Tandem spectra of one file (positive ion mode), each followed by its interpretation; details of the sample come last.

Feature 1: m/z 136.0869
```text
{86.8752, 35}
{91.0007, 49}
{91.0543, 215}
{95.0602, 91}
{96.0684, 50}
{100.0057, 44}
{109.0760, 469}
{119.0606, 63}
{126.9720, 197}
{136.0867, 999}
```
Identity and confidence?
Ion formula C7H10N3+; adduct and structure open. (p = 1.00). RT = 469 s.
Fragment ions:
  95.0602 C5H7N2+
  109.0760 C6H9N2+
  119.0606 C7H7N2+
  136.0867 C7H10N3+ precursor

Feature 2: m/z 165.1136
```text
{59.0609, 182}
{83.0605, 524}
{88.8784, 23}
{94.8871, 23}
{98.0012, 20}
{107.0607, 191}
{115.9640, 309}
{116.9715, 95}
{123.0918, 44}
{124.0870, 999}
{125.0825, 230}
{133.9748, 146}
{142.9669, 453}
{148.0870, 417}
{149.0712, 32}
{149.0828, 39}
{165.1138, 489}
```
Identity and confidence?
Ion formula C8H13N4+; adduct and structure open. (p = 1.00). RT = 470 s.
Fragment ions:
  59.0609 C2H7N2+
  83.0605 C4H7N2+
  107.0607 C6H7N2+
  123.0918 C7H11N2+
  124.0870 C6H10N3+
  125.0825 C5H9N4+
  148.0870 C8H10N3+
  165.1138 C8H13N4+ precursor

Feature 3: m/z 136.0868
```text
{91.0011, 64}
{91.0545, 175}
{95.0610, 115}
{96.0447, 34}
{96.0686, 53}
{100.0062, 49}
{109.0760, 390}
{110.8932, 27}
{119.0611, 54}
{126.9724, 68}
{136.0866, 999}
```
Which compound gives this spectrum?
Ion formula C7H10N3+; adduct and structure open. (p = 1.00). RT = 502 s.
Fragment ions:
  95.0610 C5H7N2+
  109.0760 C6H9N2+
  119.0611 C7H7N2+
  136.0866 C7H10N3+ precursor

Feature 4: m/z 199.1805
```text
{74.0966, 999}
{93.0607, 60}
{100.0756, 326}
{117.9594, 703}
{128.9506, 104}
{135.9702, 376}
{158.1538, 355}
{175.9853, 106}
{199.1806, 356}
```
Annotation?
Ion formula C11H23N2O+; adduct and structure open. Class: Organic carbonic acids and derivatives. (p = 1.00). RT = 521 s.
Fragment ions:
  74.0966 C4H12N+
  100.0756 C5H10NO+
  158.1538 C9H20NO+
  199.1806 C11H23N2O+ precursor

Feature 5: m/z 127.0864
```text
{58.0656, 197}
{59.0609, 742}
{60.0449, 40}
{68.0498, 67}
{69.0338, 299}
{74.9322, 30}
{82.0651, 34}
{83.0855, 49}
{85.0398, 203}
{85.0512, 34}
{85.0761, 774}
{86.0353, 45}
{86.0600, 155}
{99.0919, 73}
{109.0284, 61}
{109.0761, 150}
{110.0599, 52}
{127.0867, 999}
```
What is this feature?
C6H11N2O+; most likely C6H10N2O as [M+H]+. No structure assigned. (p = 0.91). RT = 524 s.
Candidates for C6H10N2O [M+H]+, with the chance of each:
  2,4-dimethyl-4,5-dihydro-1H-pyrimidin-6-one, CC1=NC(C)CC(=O)N1, p=0.45
  2-methyl-1,4,5,6-tetrahydro-1,3-diazepin-7-one, CC1=NCCCC(=O)N1, p=0.06
  something else, p=0.49
Fragment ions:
  58.0656 C3H8N+
  59.0609 C2H7N2+
  60.0449 C2H6NO+
  68.0498 C4H6N+
  69.0338 C4H5O+
  82.0651 C5H8N+
  85.0398 C3H5N2O+
  85.0761 C4H9N2+
  86.0600 C4H8NO+
  99.0919 C5H11N2+
  109.0761 C6H9N2+
  110.0599 C6H8NO+
  127.0867 C6H11N2O+ precursor

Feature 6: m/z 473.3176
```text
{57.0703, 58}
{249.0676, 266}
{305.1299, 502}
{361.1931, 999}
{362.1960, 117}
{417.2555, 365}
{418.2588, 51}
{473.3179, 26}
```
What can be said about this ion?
C29H46O3P+; most likely C29H45O3P as [M+H]+. No structure assigned. Class: Benzene and substituted derivatives. (p = 0.94). RT = 531 s.
Candidates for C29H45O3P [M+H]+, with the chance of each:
  CC(C)(C)c1ccc(OP(C)(=O)Oc2ccc(C(C)(C)C)cc2C(C)(C)C)c(C(C)(C)C)c1, p=0.25
  bis(2,4-ditert-butylphenyl) methyl phosphite, COP(Oc1ccc(C(C)(C)C)cc1C(C)(C)C)Oc1ccc(C(C)(C)C)cc1C(C)(C)C, p=0.14
  Cc1cc(C(C)(C)C)c(OP(O)Oc2ccc(C(C)(C)C)cc2C(C)(C)C)c(C(C)(C)C)c1, p=0.11
  something else, p=0.50
Fragment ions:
  57.0703 C4H9+
  249.0676 C13H14O3P+
  305.1299 C17H22O3P+
  361.1931 C21H30O3P+
  417.2555 C25H38O3P+
  473.3179 C29H46O3P+ precursor

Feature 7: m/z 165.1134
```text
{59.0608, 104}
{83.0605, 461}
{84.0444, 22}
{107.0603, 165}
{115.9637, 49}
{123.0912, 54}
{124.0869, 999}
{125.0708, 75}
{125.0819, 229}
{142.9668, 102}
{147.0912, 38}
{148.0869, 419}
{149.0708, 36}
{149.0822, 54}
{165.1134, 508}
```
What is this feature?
Ion formula C8H13N4+; adduct and structure open. (p = 1.00). RT = 532 s.
Fragment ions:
  59.0608 C2H7N2+
  83.0605 C4H7N2+
  107.0603 C6H7N2+
  123.0912 C7H11N2+
  124.0869 C6H10N3+
  125.0819 C5H9N4+
  148.0869 C8H10N3+
  149.0822 C7H9N4+
  165.1134 C8H13N4+ precursor

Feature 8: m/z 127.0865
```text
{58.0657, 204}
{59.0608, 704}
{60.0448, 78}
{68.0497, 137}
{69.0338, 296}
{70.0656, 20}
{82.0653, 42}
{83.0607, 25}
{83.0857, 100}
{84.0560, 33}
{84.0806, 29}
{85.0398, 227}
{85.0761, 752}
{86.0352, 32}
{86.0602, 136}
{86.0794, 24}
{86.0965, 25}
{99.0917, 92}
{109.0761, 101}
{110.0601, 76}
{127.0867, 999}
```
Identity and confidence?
C6H11N2O+; most likely C6H10N2O as [M+H]+. No structure assigned. (p = 0.92). RT = 554 s.
Candidates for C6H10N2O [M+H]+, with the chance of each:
  2,4-dimethyl-4,5-dihydro-1H-pyrimidin-6-one, CC1=NC(C)CC(=O)N1, p=0.45
  2-methyl-1,4,5,6-tetrahydro-1,3-diazepin-7-one, CC1=NCCCC(=O)N1, p=0.06
  something else, p=0.49
Fragment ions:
  58.0657 C3H8N+
  59.0608 C2H7N2+
  60.0448 C2H6NO+
  68.0497 C4H6N+
  69.0338 C4H5O+
  82.0653 C5H8N+
  85.0398 C3H5N2O+
  85.0761 C4H9N2+
  86.0602 C4H8NO+
  99.0917 C5H11N2+
  109.0761 C6H9N2+
  110.0601 C6H8NO+
  127.0867 C6H11N2O+ precursor

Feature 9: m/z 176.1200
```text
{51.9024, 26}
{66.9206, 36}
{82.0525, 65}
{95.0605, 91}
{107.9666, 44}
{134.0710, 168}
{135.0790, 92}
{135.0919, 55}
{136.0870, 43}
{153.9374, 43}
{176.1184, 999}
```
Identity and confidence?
Ion formula C10H14N3+; adduct and structure open. (p = 0.91). RT = 564 s.
Fragment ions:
  95.0605 C5H7N2+
  134.0710 C7H8N3+
  135.0790 C7H9N3+•
  135.0919 C8H11N2+
  136.0870 C7H10N3+
  176.1184 C10H14N3+ precursor

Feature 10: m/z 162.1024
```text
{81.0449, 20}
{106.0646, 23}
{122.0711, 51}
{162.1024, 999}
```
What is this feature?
C9H12N3+; most likely C9H11N3 as [M+H]+. No structure assigned. (p = 0.96). RT = 569 s.
Candidates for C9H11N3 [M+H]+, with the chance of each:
  6-prop-1-en-2-yl-5,7-dihydropyrrolo[3,4-b]pyrazine, C=C(C)N1Cc2nccnc2C1, p=0.28
  N-(pyrimidin-2-ylmethyl)but-3-yn-1-amine, C#CCCNCc1ncccn1, p=0.04
  something else, p=0.68
Fragment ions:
  81.0449 C4H5N2+
  106.0646 C7H8N+
  122.0711 C6H8N3+
  162.1024 C9H12N3+ precursor

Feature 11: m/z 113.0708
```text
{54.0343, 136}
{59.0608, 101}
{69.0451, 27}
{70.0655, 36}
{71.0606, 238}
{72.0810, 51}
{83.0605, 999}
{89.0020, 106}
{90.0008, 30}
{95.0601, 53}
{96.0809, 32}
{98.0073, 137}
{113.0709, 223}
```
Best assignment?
Ion formula C5H9N2O+; adduct and structure open. (p = 1.00). RT = 571 s.
Candidates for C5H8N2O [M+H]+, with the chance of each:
  2H-pyrimidin-1-ylmethanol, OCN1C=CC=NC1, p=0.23
  N#CCCN1COC1 (in silico), p=0.03
  something else, p=0.74
Fragment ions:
  54.0343 C3H4N+
  59.0608 C2H7N2+
  71.0606 C3H7N2+
  83.0605 C4H7N2+
  95.0601 C5H7N2+
  113.0709 C5H9N2O+ precursor

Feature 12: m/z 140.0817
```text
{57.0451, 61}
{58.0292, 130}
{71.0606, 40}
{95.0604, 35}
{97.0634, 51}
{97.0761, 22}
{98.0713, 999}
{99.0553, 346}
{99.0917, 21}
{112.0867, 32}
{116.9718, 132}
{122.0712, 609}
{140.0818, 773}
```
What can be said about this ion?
Ion formula C6H10N3O+; adduct and structure open. (p = 0.99). RT = 582 s.
Fragment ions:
  57.0451 C2H5N2+
  58.0292 C2H4NO+
  98.0713 C4H8N3+
  99.0553 C4H7N2O+
  122.0712 C6H8N3+
  140.0818 C6H10N3O+ precursor

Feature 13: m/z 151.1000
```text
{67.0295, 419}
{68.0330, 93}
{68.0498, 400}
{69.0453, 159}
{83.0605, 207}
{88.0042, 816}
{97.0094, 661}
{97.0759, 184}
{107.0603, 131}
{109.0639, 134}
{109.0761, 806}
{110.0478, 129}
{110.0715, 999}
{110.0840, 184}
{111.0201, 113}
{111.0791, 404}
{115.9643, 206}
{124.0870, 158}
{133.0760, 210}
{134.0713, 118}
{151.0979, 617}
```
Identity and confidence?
Ion formula C7H11N4+; adduct and structure open. (p = 0.90). RT = 583 s.
Fragment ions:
  67.0295 C3H3N2+
  68.0498 C4H6N+
  69.0453 C3H5N2+
  83.0605 C4H7N2+
  97.0759 C5H9N2+
  107.0603 C6H7N2+
  109.0639 C5H7N3+•
  109.0761 C6H9N2+
  110.0715 C5H8N3+
  124.0870 C6H10N3+
  134.0713 C7H8N3+
  151.0979 C7H11N4+ precursor

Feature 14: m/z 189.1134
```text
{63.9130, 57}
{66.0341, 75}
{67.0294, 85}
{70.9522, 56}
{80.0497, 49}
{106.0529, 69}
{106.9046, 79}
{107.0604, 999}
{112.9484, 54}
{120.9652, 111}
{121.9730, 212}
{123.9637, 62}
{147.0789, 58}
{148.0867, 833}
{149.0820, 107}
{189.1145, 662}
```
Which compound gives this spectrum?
Ion formula C10H13N4+; adduct and structure open. (p = 0.99). RT = 585 s.
Fragment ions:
  66.0341 C4H4N+
  67.0294 C3H3N2+
  80.0497 C5H6N+
  107.0604 C6H7N2+
  148.0867 C8H10N3+
  149.0820 C7H9N4+
  189.1145 C10H13N4+ precursor

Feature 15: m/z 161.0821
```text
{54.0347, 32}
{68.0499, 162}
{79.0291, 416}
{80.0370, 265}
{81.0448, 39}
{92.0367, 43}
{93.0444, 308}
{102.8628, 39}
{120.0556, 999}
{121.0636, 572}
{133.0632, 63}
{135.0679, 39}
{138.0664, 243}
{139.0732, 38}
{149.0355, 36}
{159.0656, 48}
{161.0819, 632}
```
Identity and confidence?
Ion formula C8H9N4+; adduct and structure open. (p = 1.00). RT = 587 s.
Fragment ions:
  68.0499 C4H6N+
  79.0291 C4H3N2+
  80.0370 C4H4N2+•
  93.0444 C5H5N2+
  120.0556 C6H6N3+
  121.0636 C6H7N3+•
  161.0819 C8H9N4+ precursor

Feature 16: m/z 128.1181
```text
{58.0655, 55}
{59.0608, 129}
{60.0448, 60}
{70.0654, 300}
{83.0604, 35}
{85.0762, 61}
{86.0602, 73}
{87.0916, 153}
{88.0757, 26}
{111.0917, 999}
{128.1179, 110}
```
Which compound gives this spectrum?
Ion formula C6H14N3+; adduct and structure open. (p = 1.00). RT = 589 s.
Candidates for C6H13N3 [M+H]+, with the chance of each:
  2-(2-methyl-4,5-dihydroimidazol-1-yl)ethanamine, CC1=NCCN1CCN, p=0.10
  something else, p=0.90
Fragment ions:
  58.0655 C3H8N+
  59.0608 C2H7N2+
  70.0654 C4H8N+
  85.0762 C4H9N2+
  87.0916 C4H11N2+
  111.0917 C6H11N2+
  128.1179 C6H14N3+ precursor

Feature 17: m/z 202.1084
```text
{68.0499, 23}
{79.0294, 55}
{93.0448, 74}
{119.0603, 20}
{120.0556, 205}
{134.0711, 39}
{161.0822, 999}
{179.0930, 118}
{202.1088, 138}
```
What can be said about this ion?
Ion formula C10H12N5+; adduct and structure open. (p = 1.00). RT = 593 s.
Fragment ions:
  79.0294 C4H3N2+
  93.0448 C5H5N2+
  120.0556 C6H6N3+
  161.0822 C8H9N4+
  202.1088 C10H12N5+ precursor

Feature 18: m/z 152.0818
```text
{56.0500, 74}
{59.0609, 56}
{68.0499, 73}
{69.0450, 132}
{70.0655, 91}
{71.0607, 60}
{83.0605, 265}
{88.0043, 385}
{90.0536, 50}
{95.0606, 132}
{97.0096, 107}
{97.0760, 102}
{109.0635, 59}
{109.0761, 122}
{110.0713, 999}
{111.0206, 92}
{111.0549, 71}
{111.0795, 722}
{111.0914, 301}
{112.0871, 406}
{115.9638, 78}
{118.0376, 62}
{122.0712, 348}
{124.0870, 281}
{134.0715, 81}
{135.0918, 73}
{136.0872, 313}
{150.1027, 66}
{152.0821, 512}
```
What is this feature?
Ion formula C7H10N3O+; adduct and structure open. (p = 0.99). RT = 600 s.
Fragment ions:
  56.0500 C3H6N+
  59.0609 C2H7N2+
  68.0499 C4H6N+
  69.0450 C3H5N2+
  70.0655 C4H8N+
  71.0607 C3H7N2+
  83.0605 C4H7N2+
  95.0606 C5H7N2+
  97.0760 C5H9N2+
  109.0761 C6H9N2+
  110.0713 C5H8N3+
  111.0549 C5H7N2O+
  122.0712 C6H8N3+
  124.0870 C6H10N3+
  134.0715 C7H8N3+
  152.0821 C7H10N3O+ precursor

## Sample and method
Organism: Homo sapiens
MS platform: Q Exactive
Study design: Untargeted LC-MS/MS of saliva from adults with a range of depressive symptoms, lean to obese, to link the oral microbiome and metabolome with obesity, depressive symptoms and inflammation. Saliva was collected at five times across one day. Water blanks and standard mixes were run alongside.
Sample: extract: 80% methanol; material: saliva; time: 19:00 h
Data set: SEED - Saliva Dataset
Keywords: saliva, human, SEED
Accession: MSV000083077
